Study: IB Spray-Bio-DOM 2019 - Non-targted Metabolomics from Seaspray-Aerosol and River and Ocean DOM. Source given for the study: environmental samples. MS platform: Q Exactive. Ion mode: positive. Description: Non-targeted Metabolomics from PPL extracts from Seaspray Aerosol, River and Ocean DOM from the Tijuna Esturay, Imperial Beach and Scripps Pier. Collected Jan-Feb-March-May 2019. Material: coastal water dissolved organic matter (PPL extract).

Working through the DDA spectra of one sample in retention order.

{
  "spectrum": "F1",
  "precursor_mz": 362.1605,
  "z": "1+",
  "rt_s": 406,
  "ms2": [[344.2586, 9], [327.2316, 6], [327.1230, 17, "C19H19O5+ loss of H2O + NH3"], [316.2637, 7], [299.2372, 12], [295.0968, 100, "C18H15O4+ loss of CH9NO2"], [281.2267, 7], [277.0860, 5, "C18H13O3+ loss of CH11NO3"], [267.1018, 43, "C17H15O3+ loss of C2H9NO3"], [253.1953, 3], [249.0912, 16, "C17H13O2+"], [225.0915, 5, "C15H13O2+"], [221.0965, 8, "C16H13O+"], [163.1483, 4, "C12H19+"]]
}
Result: Likely formula C19H20O6 ([M+NH4]+, ion C19H24NO6+).

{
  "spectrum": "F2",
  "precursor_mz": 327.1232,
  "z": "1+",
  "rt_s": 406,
  "ms2": [[327.1222, 5, "C19H19O5+ precursor"], [295.0969, 100, "C18H15O4+ loss of CH4O"], [277.0860, 9, "C18H13O3+ loss of CH6O2"], [267.1019, 60, "C17H15O3+ loss of C2H4O2"], [253.0860, 2], [249.0913, 30, "C17H13O2+ loss of C2H6O3"], [225.0913, 7, "C15H13O2+"], [221.0966, 16, "C16H13O+"], [207.0812, 3], [107.0492, 2]]
}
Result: Composition C19H19O5+; not identified further.

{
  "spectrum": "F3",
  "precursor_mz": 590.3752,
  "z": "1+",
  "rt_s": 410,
  "ms2": [[573.3502, 3], [291.1808, 3], [203.1283, 3], [177.1128, 8, "C8H17O4+"], [175.0975, 2], [159.1020, 100, "C8H15O3+"], [133.0862, 32], [131.0706, 4], [117.0911, 3], [117.0549, 4, "C5H9O3+"], [103.0392, 16, "C4H7O3+"], [97.0651, 5, "C6H9O+"], [89.0599, 47, "C4H9O2+"], [87.0443, 26, "C4H7O2+"]]
}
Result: Likely formula C26H52O13 ([M+NH4]+, ion C26H56NO13+). Likely class: Carboxylic acids and derivatives.
Chance of each structure for C26H52O13 [M+NH4]+: CCCCOC(=O)COCCOCCOCCOCCOCCOCCOCCOCCOCCOCCO (in silico): 14%; something else: 86%

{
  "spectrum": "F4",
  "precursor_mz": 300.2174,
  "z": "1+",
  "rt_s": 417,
  "ms2": [[300.2179, 32, "C16H30NO4+ precursor"], [241.1439, 10, "C13H21O4+ loss of C3H9N"], [139.1120, 2], [99.0442, 100, "C5H7O2+"], [85.0286, 12, "C4H5O2+"]]
}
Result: Composition C16H30NO4+; not identified further.
Chance of each structure for C16H30NO4 [M]+: [4-carboxy-3-[(E)-oct-2-enoyl]oxybutyl]-trimethylazanium, CCCCCC=CC(=O)OC(CC[N+](C)(C)C)CC(=O)O: 24%; something else: 76%

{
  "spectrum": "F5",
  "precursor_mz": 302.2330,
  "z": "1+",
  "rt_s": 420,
  "ms2": [[302.2335, 82, "C16H32NO4+ precursor"], [228.1964, 100, "C13H26NO2+ loss of C3H6O2"], [190.1077, 6, "C8H16NO4+"], [130.0865, 93, "C6H12NO2+"], [116.0708, 27, "C5H10NO2+"], [88.0759, 6, "C4H10NO+"], [85.0287, 2], [84.0447, 7, "C4H6NO+"]]
}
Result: Composition C16H32NO4+; not identified further.

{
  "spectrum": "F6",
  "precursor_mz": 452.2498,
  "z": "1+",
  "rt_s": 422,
  "ms2": [[245.1756, 32, "C13H25O4+"], [227.1648, 33, "C13H23O3+"], [213.1491, 8, "C12H21O3+"], [209.1540, 12, "C13H21O2+"], [195.1385, 60, "C12H19O2+"], [177.1278, 37, "C12H17O+"], [173.0449, 6, "C7H9O5+"], [167.1436, 6, "C11H19O+"], [159.1172, 9, "C12H15+"], [159.0289, 5, "C6H7O5+"], [155.0343, 81, "C7H7O4+"], [151.1118, 6, "C10H15O+"], [149.1329, 100, "C11H17+"], [145.0869, 5, "C7H13O3+"], [139.0758, 6, "C8H11O2+"], [135.1172, 19, "C10H15+"], [135.0807, 5, "C9H11O+"], [133.1014, 6], [121.1015, 9, "C9H13+"], [115.0758, 6, "C6H11O2+"], [113.0964, 16, "C7H13O+"], [113.0234, 6, "C5H5O3+"], [111.0445, 7, "C6H7O2+"], [107.0858, 14, "C8H11+"], [99.0807, 12, "C6H11O+"], [99.0445, 6, "C5H7O2+"], [97.0651, 6, "C6H9O+"], [95.0859, 7, "C7H11+"], [95.0131, 7, "C5H3O2+"], [93.0701, 21, "C7H9+"], [87.0442, 5, "C4H7O2+"], [85.1016, 7, "C6H13+"], [85.0650, 6, "C5H9O+"], [85.0287, 6, "C4H5O2+"], [81.0702, 10, "C6H9+"], [79.0546, 9, "C6H7+"]]
}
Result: Likely formula C20H34O10 ([M+NH4]+, ion C20H38NO10+).

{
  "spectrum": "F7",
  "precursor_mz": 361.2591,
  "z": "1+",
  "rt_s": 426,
  "ms2": [[325.2395, 17], [307.2276, 57, "C19H31O3+ loss of 3 H2O"], [293.2117, 47, "C18H29O3+ loss of CH8O3"], [275.2012, 100, "C18H27O2+ loss of CH10O4"], [257.1912, 23, "C18H25O+"], [173.1326, 17, "C13H17+"], [165.1278, 27, "C11H17O+"], [163.1121, 20, "C11H15O+"], [161.1328, 20, "C12H17+"], [159.1172, 25, "C12H15+"], [155.1071, 18, "C9H15O2+"], [149.0965, 31, "C10H13O+"], [147.1171, 43, "C11H15+"], [145.1015, 26, "C11H13+"], [137.0965, 17, "C9H13O+"], [133.1014, 29], [131.0858, 24, "C10H11+"], [127.0755, 17, "C7H11O2+"], [125.0964, 100, "C8H13O+"], [123.0806, 30, "C8H11O+"], [121.1014, 45, "C9H13+"], [119.0858, 31, "C9H11+"], [111.0806, 22, "C7H11O+"], [109.1014, 25, "C8H13+"], [109.0651, 20, "C7H9O+"], [107.0858, 38, "C8H11+"], [105.0702, 26, "C8H9+"], [99.0807, 24, "C6H11O+"], [97.0651, 20, "C6H9O+"], [95.0857, 35, "C7H11+"], [95.0494, 17, "C6H7O+"], [93.0701, 31, "C7H9+"], [91.0544, 17, "C7H7+"], [83.0858, 26, "C6H11+"], [81.0702, 55, "C6H9+"], [79.0546, 19, "C6H7+"]]
}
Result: Likely formula C19H36O6 ([M+H]+, ion C19H37O6+).

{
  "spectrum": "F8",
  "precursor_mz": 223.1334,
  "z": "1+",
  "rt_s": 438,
  "ms2": [[223.1328, 43, "C13H19O3+ precursor"], [205.1590, 6], [205.1227, 25, "C13H17O2+ loss of H2O"], [191.1069, 47, "C12H15O2+ loss of CH4O"], [181.1225, 4], [177.1277, 9], [173.0965, 10, "C12H13O+ loss of CH6O2"], [167.0705, 8, "C9H11O3+ loss of C4H8"], [163.1120, 68, "C11H15O+ loss of C2H4O2"], [163.0758, 11, "C10H11O2+ loss of C3H8O"], [159.1172, 6, "C12H15+ loss of CH2O2 + H2O"], [149.1326, 7, "C11H17+ loss of C2H2O3"], [149.0964, 75, "C10H13O+ loss of C3H6O2"], [149.0603, 8, "C9H9O2+ loss of C4H10O"], [147.0807, 7, "C10H11O+ loss of C3H8O2"], [145.1015, 81, "C11H13+ loss of C2H6O3"], [139.0756, 5], [135.1170, 18], [135.0807, 10], [131.0858, 100, "C10H11+ loss of C3H8O3"], [123.0806, 4, "C8H11O+"], [121.1014, 38, "C9H13+"], [121.0651, 17, "C8H9O+"], [119.0857, 13, "C9H11+"], [117.0700, 9, "C9H9+"], [117.0550, 6], [109.0650, 7, "C7H9O+"], [107.0857, 29, "C8H11+"], [107.0494, 12, "C7H7O+"], [105.0701, 17, "C8H9+"], [95.0857, 9, "C7H11+"], [95.0494, 7, "C6H7O+"], [93.0701, 23, "C7H9+"], [91.0544, 11, "C7H7+"], [81.0702, 8, "C6H9+"], [79.0546, 14, "C6H7+"]]
}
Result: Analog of Methyl jasmonate (CCC=CCC1C(=O)CCC1CC(=O)OC); mass difference -2.0157, -H2. That gives C13H18O3 ([M+H]+). Suggests two fewer hydrogens (one more ring or double bond). Treat the relationship as a lead only.

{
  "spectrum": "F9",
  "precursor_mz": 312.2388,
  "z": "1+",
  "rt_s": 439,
  "ms2": [[280.1553, 5], [263.1861, 4, "C13H27O5+ loss of CH7NO"], [249.1708, 2], [248.1864, 20, "C12H26NO4+ loss of C2H8O2"], [220.1700, 3], [217.1233, 3], [207.1230, 7], [191.1281, 4], [189.1489, 20], [175.0971, 2], [147.1019, 12, "C7H15O3+"], [145.1227, 30, "C8H17O2+"], [142.1229, 3], [131.0705, 3], [121.0862, 14, "C5H13O3+"], [117.0913, 5, "C6H13O2+"], [117.0550, 3], [103.0756, 100, "C5H11O2+"], [101.0964, 39, "C6H13O+"], [99.0443, 5, "C5H7O2+"], [89.0600, 52, "C4H9O2+"], [87.0443, 19, "C4H7O2+"], [86.0603, 15], [85.0287, 12, "C4H5O2+"], [83.0858, 9, "C6H11+"]]
}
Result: Composition C14H34NO6+; not identified further.

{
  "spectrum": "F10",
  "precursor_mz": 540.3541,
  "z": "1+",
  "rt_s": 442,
  "ms2": [[522.3439, 5, "C29H48NO7+ loss of H2O"], [408.2749, 4], [342.2290, 3], [287.1395, 2], [233.1543, 15, "C15H21O2+"], [158.1180, 100, "C8H16NO2+"], [137.0964, 3], [123.0807, 29, "C8H11O+"], [116.1073, 26, "C6H14NO+"], [116.0709, 24, "C5H10NO2+"], [114.0917, 2], [113.0600, 9, "C6H9O2+"], [98.0967, 18, "C6H12N+"], [97.0651, 10, "C6H9O+"], [88.0760, 4], [87.0444, 4, "C4H7O2+"], [83.0494, 3]]
}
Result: Likely formula C29H49NO8 ([M+H]+, ion C29H50NO8+).
Chance of each structure: Erythralosamine, CCC1OC(=O)C(C)C(O)C(C)C(OC2OC(C)CC(N(C)C)C2O)C2(C)CC(C)C3(OC1(C)C=C3C)O2 as [M+H]+: 23%; CCC1OC(=O)C(C)C(=O)C(C)C(OC2OC(C)CC(N(C)C)C2O)C(C)CC(C)C(=O)C(C)=CC1(C)O as [M+H]+: 12%; CCC(O)C(C)(O)C1OC(=O)C(C)C(O)C(C)C(OC2OC(C)CC(N(C)C)C2O)C2(C)CC(C)=C(O2)C1C as [M+H-H2O]+: 7%; something else: 58%

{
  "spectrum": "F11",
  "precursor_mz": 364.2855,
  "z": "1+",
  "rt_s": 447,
  "ms2": [[364.2859, 48, "C22H38NO3+ precursor"], [346.2748, 88, "C22H36NO2+ loss of H2O"], [329.2482, 71, "C22H33O2+ loss of H2O + NH3"], [311.2376, 17, "C22H31O+ loss of 2 H2O + NH3"], [301.2531, 6, "C21H33O+ loss of CH5NO2"], [293.2268, 5, "C22H29+ loss of H9NO3"], [283.2425, 19, "C21H31+ loss of CH7NO3"], [255.2113, 100, "C19H27+"], [253.1957, 10, "C19H25+"], [247.1699, 6, "C16H23O2+"], [233.1541, 7, "C15H21O2+"], [221.1539, 3], [219.1385, 9, "C14H19O2+"], [201.1640, 4], [193.1226, 7, "C12H17O2+"], [187.1483, 4, "C14H19+"], [175.1485, 7, "C13H19+"], [173.1328, 14, "C13H17+"], [167.1070, 3], [163.1483, 6, "C12H19+"], [161.1328, 13, "C12H17+"], [159.1171, 11, "C12H15+"], [149.1328, 9, "C11H17+"], [147.1171, 15, "C11H15+"], [145.1014, 13, "C11H13+"], [135.1170, 12, "C10H15+"], [133.1014, 7], [121.1014, 10, "C9H13+"], [119.0857, 7, "C9H11+"], [109.1014, 10, "C8H13+"], [107.0857, 10, "C8H11+"], [105.0701, 5, "C8H9+"], [95.0857, 6, "C7H11+"], [93.0701, 5, "C7H9+"], [83.0858, 4], [81.0702, 7, "C6H9+"]]
}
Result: Composition C22H38NO3+; not identified further. Likely class: Steroids and steroid derivatives.

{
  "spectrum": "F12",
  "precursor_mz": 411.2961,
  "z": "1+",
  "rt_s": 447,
  "ms2": [[347.0741, 6], [177.1134, 9, "C8H17O4+"], [175.0755, 6, "C11H11O2+"], [165.0917, 6, "C10H13O2+"], [159.1384, 27, "C9H19O2+"], [159.1173, 7, "C12H15+"], [159.0814, 6, "C11H11O+"], [157.1013, 7, "C12H13+"], [149.0965, 7, "C10H13O+"], [147.1171, 5, "C11H15+"], [145.1014, 8, "C11H13+"], [133.0862, 76], [123.0810, 8, "C8H11O+"], [121.1010, 8, "C9H13+"], [119.0858, 8, "C9H11+"], [117.0911, 6, "C6H13O2+"], [117.0549, 9, "C5H9O3+"], [115.1121, 22, "C7H15O+"], [115.0757, 8, "C6H11O2+"], [115.0393, 6, "C5H7O3+"], [111.0809, 6, "C7H11O+"], [109.1013, 7, "C8H13+"], [109.0651, 9, "C7H9O+"], [107.0858, 11, "C8H11+"], [105.0702, 9, "C8H9+"], [103.0757, 47, "C5H11O2+"], [101.0598, 10, "C5H9O2+"], [99.0442, 6, "C5H7O2+"], [97.0650, 6, "C6H9O+"], [95.0858, 12, "C7H11+"], [95.0493, 8, "C6H7O+"], [93.0702, 9, "C7H9+"], [89.0600, 100, "C4H9O2+"], [87.0443, 14, "C4H7O2+"], [85.0652, 8, "C5H9O+"], [81.0703, 12, "C6H9+"]]
}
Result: Likely formula C20H42O8 ([M+H]+, ion C20H43O8+).

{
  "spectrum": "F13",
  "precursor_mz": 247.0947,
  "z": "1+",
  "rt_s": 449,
  "ms2": [[247.0950, 100, "C12H16NaO4+ precursor"], [229.1586, 3], [229.1240, 9], [229.0878, 3], [215.1076, 3], [201.1279, 7], [201.0914, 3], [189.1278, 5], [187.1484, 5], [187.1120, 8], [187.0755, 5, "C12H11O2+ loss of H5NaO2"], [183.1383, 3], [173.1328, 5], [173.0966, 5, "C12H13O+ loss of H3NaO3"], [169.1028, 4], [161.1329, 4], [159.1172, 5], [159.0808, 4, "C11H11O+ loss of CH5NaO3"], [151.1121, 14, "C10H15O+ loss of C2HNaO3"], [145.1015, 6, "C11H13+"], [133.1015, 17], [131.0858, 4, "C10H11+"], [123.1171, 4, "C9H15+"], [121.1015, 2, "C9H13+"], [119.0858, 4, "C9H11+"], [109.1015, 11, "C8H13+"], [109.0650, 2, "C7H9O+"], [107.0858, 7, "C8H11+"], [105.0701, 6, "C8H9+"], [95.0858, 5, "C7H11+"], [93.0701, 5, "C7H9+"], [91.0544, 5, "C7H7+"], [85.0651, 2, "C5H9O+"], [83.0495, 4, "C5H7O+"], [81.0702, 8, "C6H9+"], [79.0546, 3, "C6H7+"]]
}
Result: Composition C12H16NaO4+; not identified further. Another ion of the same compound would help confirm this.

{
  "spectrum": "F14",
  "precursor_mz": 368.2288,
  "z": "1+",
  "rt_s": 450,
  "ms2": [[351.2745, 15], [351.1786, 3], [350.2330, 3], [336.1811, 3], [336.1510, 3], [333.2076, 3], [333.1704, 7], [315.1599, 4], [305.1754, 4], [287.1649, 3], [217.1227, 3], [195.1232, 18, "C8H19O5+"], [177.1133, 4, "C8H17O4+"], [161.0812, 9, "C7H13O4+"], [151.0970, 3], [145.0862, 46, "C7H13O3+"], [133.1011, 4], [133.0862, 15], [131.0705, 15, "C6H11O3+"], [130.0866, 6], [129.0912, 39, "C7H13O2+"], [121.1016, 3], [117.0548, 100, "C5H9O3+"], [115.0756, 4, "C6H11O2+"], [109.0652, 3], [107.0859, 3], [101.0599, 5, "C5H9O2+"], [99.0443, 8, "C5H7O2+"], [97.1015, 5, "C7H13+"], [97.0649, 4, "C6H9O+"], [95.0858, 4], [93.0699, 3], [89.0599, 30, "C4H9O2+"], [87.0443, 8, "C4H7O2+"], [83.0858, 16, "C6H11+"], [81.0700, 4]]
}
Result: Likely formula C16H30O8 ([M+NH4]+, ion C16H34NO8+).
Chance of each structure for C16H30O8 [M+NH4]+: CCOC(=O)CCOCCOCCOCCOCCC(=O)OCC: 10%; something else: 90%

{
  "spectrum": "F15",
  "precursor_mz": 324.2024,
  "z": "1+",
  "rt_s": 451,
  "ms2": [[265.1438, 3], [145.0861, 100, "C7H13O3+"], [117.0547, 3], [99.0441, 76, "C5H7O2+"], [87.0442, 10, "C4H7O2+"]]
}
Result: Likely formula C14H26O7 ([M+NH4]+, ion C14H30NO7+).

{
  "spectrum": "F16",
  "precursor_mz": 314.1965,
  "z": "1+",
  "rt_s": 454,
  "ms2": [[297.1700, 5, "C16H25O5+ loss of NH3"], [282.1716, 4], [279.1597, 12, "C16H23O4+ loss of H2O + NH3"], [272.1004, 5], [265.1440, 6, "C15H21O4+ loss of CH7NO"], [261.1494, 4], [255.1596, 27, "C14H23O4+ loss of C2H5NO"], [251.1652, 4], [247.1337, 9, "C15H19O3+ loss of CH9NO2"], [233.1540, 9, "C15H21O2+ loss of CH7NO3"], [229.1229, 5, "C15H17O2+ loss of CH11NO3"], [219.1383, 8, "C14H19O2+ loss of C2H9NO3"], [205.1225, 4, "C13H17O2+"], [201.1278, 7, "C14H17O+"], [187.1120, 4], [173.1328, 5, "C13H17+"], [165.0916, 5, "C10H13O2+"], [159.1171, 4, "C12H15+"], [153.1279, 11, "C10H17O+"], [145.1012, 4], [137.0961, 5, "C9H13O+"], [135.1172, 5, "C10H15+"], [133.1013, 6], [119.0857, 5, "C9H11+"], [117.0549, 7, "C5H9O3+"], [109.1014, 5, "C8H13+"], [107.0859, 6, "C8H11+"], [105.0701, 6, "C8H9+"], [101.0598, 4], [99.0442, 72, "C5H7O2+"], [95.0858, 8, "C7H11+"], [93.0701, 4, "C7H9+"], [91.0543, 6, "C7H7+"], [86.0602, 5, "C4H8NO+"], [85.0286, 100, "C4H5O2+"], [81.0702, 5, "C6H9+"]]
}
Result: acylcarnitine; CAR 9:2;O; C16H27NO5; [M+H]+.

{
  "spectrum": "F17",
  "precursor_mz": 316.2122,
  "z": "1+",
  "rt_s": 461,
  "ms2": [[316.2151, 7, "C16H30NO5+ precursor"], [298.2741, 2], [284.1859, 10, "C15H26NO4+ loss of CH4O"], [132.1021, 13, "C6H14NO2+"], [125.0962, 5, "C8H13O+"], [115.0756, 55, "C6H11O2+"], [107.0856, 3], [100.0759, 100, "C5H10NO+"], [99.0442, 2], [97.1014, 3]]
}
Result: Composition C16H30NO5+; not identified further.

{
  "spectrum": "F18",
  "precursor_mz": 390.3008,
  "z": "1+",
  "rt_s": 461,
  "ms2": [[390.3032, 82, "C24H40NO3+ precursor"], [372.2911, 52, "C24H38NO2+ loss of H2O"], [362.1802, 21], [355.2639, 100, "C24H35O2+ loss of H2O + NH3"], [337.2531, 64, "C24H33O+ loss of 2 H2O + NH3"], [330.1528, 14], [319.2432, 13, "C24H31+ loss of H9NO3"], [309.2581, 93, "C23H33+ loss of CH7NO3"], [288.1421, 46], [287.1400, 10], [284.1116, 23], [256.1165, 35], [255.1137, 11], [245.1542, 32, "C16H21O2+"], [241.1596, 11], [227.1435, 25], [215.1798, 18, "C16H23+"], [213.1638, 12, "C16H21+"], [199.1483, 15, "C15H19+"], [161.1328, 12, "C12H17+"], [159.1172, 16, "C12H15+"], [149.1328, 18, "C11H17+"], [147.1171, 16, "C11H15+"], [145.1014, 26, "C11H13+"], [135.0806, 15, "C9H11O+"], [133.1014, 12], [125.0963, 19, "C8H13O+"], [123.0805, 12, "C8H11O+"], [121.1014, 11, "C9H13+"], [119.0857, 13, "C9H11+"], [109.1015, 14, "C8H13+"], [107.0857, 18, "C8H11+"], [105.0701, 11, "C8H9+"], [95.0856, 16, "C7H11+"], [93.0701, 14, "C7H9+"], [81.0702, 18, "C6H9+"]]
}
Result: Composition C24H40NO3+; not identified further.
